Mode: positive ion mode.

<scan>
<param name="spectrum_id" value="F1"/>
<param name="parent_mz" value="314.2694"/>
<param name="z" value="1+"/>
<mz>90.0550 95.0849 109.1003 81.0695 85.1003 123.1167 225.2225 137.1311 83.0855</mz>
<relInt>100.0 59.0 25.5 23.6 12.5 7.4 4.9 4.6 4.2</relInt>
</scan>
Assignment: [M+H]+ of C18H35NO3; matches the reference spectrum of CCCCCCCCCCCCCCC(=O)NC(C)C(=O)O. Chain isomers are possible. RT = 7.8 min

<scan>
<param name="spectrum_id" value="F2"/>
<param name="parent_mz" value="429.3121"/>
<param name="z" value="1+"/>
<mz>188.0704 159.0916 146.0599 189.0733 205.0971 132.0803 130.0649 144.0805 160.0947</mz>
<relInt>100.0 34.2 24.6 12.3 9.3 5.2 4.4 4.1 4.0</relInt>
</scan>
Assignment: Ion formula C26H41N2O3+; adduct and structure open. Class: Carboxylic acids and derivatives. RT = 8.2 min

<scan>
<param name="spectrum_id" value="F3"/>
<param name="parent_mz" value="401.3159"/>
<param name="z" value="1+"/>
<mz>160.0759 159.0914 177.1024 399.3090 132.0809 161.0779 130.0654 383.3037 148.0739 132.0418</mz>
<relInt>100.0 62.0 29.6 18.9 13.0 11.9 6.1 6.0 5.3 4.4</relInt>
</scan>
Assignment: Likely formula C25H40N2O2 ([M+H]+, ion C25H41N2O2+). Class: Indoles and derivatives. RT = 8.6 min.
Possible structures for C25H40N2O2 [M+H]+ (probability): N-[2-(5-hydroxy-1H-indol-3-yl)ethyl]pentadecanamide, CCCCCCCCCCCCCCC(=O)NCCc1c[nH]c2ccc(O)cc12 (in silico) 0.15; not listed 0.85

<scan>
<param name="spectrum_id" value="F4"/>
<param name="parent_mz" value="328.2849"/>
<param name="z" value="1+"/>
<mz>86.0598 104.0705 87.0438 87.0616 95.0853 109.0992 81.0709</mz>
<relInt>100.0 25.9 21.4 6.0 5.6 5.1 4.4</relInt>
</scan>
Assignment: Ion formula C19H38NO3+; adduct and structure open. Class: Fatty Acyls. RT = 7.7 min

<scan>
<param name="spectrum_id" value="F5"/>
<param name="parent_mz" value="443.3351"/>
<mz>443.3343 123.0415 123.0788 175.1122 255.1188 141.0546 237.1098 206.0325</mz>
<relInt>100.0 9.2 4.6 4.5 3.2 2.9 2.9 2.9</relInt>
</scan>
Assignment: No confident match or formula. RT = 8.4 min

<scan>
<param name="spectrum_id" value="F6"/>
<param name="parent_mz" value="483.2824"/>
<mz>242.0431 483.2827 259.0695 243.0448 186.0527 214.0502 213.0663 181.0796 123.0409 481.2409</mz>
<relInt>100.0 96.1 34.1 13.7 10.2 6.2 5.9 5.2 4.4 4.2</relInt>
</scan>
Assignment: Not annotated. RT = 8.0 min

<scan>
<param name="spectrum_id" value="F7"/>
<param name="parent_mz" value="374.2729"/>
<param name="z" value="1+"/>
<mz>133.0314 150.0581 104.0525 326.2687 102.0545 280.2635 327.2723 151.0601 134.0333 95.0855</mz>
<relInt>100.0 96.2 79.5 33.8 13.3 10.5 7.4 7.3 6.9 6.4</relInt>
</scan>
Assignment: Likely formula C20H39NO3S ([M+H]+, ion C20H40NO3S+). Class: Carboxylic acids and derivatives. RT = 8.2 min

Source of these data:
Mass spectrometer: maXis
Sample: material: synthetic N-acyl amide mixture from C15:0 fatty acid; run type: standard; method: LC-MS/MS positive mode, maXis Q-ToF
Project: Synthetic mixtures of acyl amides
MassIVE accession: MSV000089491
